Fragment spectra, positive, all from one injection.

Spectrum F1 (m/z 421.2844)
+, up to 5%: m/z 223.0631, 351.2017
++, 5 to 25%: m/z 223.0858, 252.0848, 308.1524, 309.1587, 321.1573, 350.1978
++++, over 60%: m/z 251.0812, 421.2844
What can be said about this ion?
C27H37N2O2+; most likely C27H36N2O2 as [M+H]+. No structure assigned. tR 633 s.
Structure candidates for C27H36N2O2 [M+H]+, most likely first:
- 1-(2-ethylhexylamino)-4-(pentylamino)anthracene-9,10-dione, CCCCCNc1ccc(NCC(CC)CCCC)c2c1C(=O)c1ccccc1C2=O: 10%
- CCCCCCCCNc1ccc(NCCCCC)c2c1C(=O)c1ccccc1C2=O (in silico): 9%
- CCCCC(CC)CNc1ccc(NCCC(C)C)c2c1C(=O)c1ccccc1C2=O: 9%
- other: 72%
Peaks:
- 421.2844 precursor
- 350.1978 C22H26N2O2+•
- 321.1573 C20H21N2O2+
- 309.1587 C19H21N2O2+
- 251.0812 C15H11N2O2+
- 223.0858 C14H11N2O+

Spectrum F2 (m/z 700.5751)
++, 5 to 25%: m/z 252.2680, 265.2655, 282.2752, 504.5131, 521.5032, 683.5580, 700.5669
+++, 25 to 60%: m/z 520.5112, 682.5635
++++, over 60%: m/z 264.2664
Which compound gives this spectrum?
HexCer 18:1;O2/16:0, C40H77NO8, [M+H]+; hexosylceramide by its class-specific fragments. tR 646 s.
Peaks:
- 700.5669 precursor
- 682.5635 C40H76NO7+ (H2O lost)
- 521.5032 C38H65+
- 504.5131 C34H66NO+
- 264.2664 C18H34N+
- 252.2680 C17H34N+

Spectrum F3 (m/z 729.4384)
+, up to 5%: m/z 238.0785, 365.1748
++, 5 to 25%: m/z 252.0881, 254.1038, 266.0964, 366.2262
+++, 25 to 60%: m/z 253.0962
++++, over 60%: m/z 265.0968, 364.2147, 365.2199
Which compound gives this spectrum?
Ion formula C46H57N4O4+; adduct and structure open. Likely class: Anthracenes. tR 481 s.
Peaks:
- 365.2199 C23H29N2O2+
- 266.0964 C20H12N+
- 265.0968 C16H13N2O2+
- 253.0962 C15H13N2O2+

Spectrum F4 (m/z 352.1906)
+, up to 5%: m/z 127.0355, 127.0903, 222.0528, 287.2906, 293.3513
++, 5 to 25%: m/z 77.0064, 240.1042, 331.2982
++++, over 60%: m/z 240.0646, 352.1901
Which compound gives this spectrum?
Ion formula C22H26NO3+; adduct and structure open. tR 451 s.
Peaks:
- 352.1901 precursor
- 240.0646 C14H10NO3+
- 222.0528 C14H8NO2+

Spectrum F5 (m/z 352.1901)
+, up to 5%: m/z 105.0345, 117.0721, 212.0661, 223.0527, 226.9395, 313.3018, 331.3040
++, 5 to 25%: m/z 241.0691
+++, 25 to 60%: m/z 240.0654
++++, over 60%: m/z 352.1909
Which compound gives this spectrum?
Ion formula C22H26NO3+; adduct and structure open. tR 449 s.
Peaks:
- 352.1909 precursor
- 240.0654 C14H10NO3+

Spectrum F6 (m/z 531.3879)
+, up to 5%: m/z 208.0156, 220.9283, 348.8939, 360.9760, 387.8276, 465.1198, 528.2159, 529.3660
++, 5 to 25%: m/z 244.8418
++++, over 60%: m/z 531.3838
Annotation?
Not annotated. tR 369 s.

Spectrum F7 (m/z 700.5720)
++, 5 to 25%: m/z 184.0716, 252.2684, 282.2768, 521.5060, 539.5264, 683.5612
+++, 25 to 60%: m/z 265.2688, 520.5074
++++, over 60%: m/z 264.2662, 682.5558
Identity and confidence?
hexosylceramide; HexCer 18:1;O2/16:0; C40H77NO8; [M+H]+. tR 647 s.
Peaks:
- 682.5558 C40H76NO7+ (H2O lost)
- 521.5060 C38H65+
- 520.5074 C34H66NO2+
- 282.2768 C18H36NO+
- 264.2662 C18H34N+
- 252.2684 C17H34N+

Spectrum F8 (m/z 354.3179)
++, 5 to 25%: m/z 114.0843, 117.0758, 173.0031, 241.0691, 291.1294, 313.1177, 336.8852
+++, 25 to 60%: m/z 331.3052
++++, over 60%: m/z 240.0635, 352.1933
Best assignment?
No annotation. tR 447 s.

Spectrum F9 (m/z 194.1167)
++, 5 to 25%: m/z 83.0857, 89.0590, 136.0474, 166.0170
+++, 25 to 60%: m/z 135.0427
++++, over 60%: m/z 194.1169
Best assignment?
Ion formula C11H16NO2+; adduct and structure open. tR 303 s.
Peaks:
- 194.1169 precursor
- 135.0427 C8H7O2+ (C3H9N lost)
- 83.0857 C6H11+

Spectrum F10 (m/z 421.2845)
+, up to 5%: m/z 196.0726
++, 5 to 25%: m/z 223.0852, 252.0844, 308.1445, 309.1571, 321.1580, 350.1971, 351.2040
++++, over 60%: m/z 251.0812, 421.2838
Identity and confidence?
C27H37N2O2+; most likely C27H36N2O2 as [M+H]+. No structure assigned. Likely class: Anthracenes. tR 618 s.
Structure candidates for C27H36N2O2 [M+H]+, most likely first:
- 1-(2-ethylhexylamino)-4-(pentylamino)anthracene-9,10-dione, CCCCCNc1ccc(NCC(CC)CCCC)c2c1C(=O)c1ccccc1C2=O: 10%
- CCCCCCCCNc1ccc(NCCCCC)c2c1C(=O)c1ccccc1C2=O (in silico): 9%
- CCCCC(CC)CNc1ccc(NCCC(C)C)c2c1C(=O)c1ccccc1C2=O: 9%
- other: 72%
Peaks:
- 421.2838 precursor
- 351.2040 C22H27N2O2+ (C5H10 lost)
- 350.1971 C22H26N2O2+•
- 321.1580 C20H21N2O2+
- 309.1571 C19H21N2O2+
- 251.0812 C15H11N2O2+
- 223.0852 C14H11N2O+

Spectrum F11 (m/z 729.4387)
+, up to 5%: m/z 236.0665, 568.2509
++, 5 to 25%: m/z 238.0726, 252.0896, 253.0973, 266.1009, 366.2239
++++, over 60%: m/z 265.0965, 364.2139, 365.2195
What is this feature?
Ion formula C46H57N4O4+; adduct and structure open. Likely class: Anthracenes. tR 481 s.
Peaks:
- 364.2139 C23H28N2O2+•
- 265.0965 C16H13N2O2+
- 253.0973 C15H13N2O2+
- 252.0896 C15H12N2O2+•
- 236.0665 C10H10N3O4+

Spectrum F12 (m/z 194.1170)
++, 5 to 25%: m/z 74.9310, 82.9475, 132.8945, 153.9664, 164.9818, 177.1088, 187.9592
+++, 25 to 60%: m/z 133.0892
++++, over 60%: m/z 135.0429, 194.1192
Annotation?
Unknown. tR 336 s.

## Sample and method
Organism or sample type: Mus musculus
Acquired on: maXis
Sample metadata: health: autism spectrum disorder model
Data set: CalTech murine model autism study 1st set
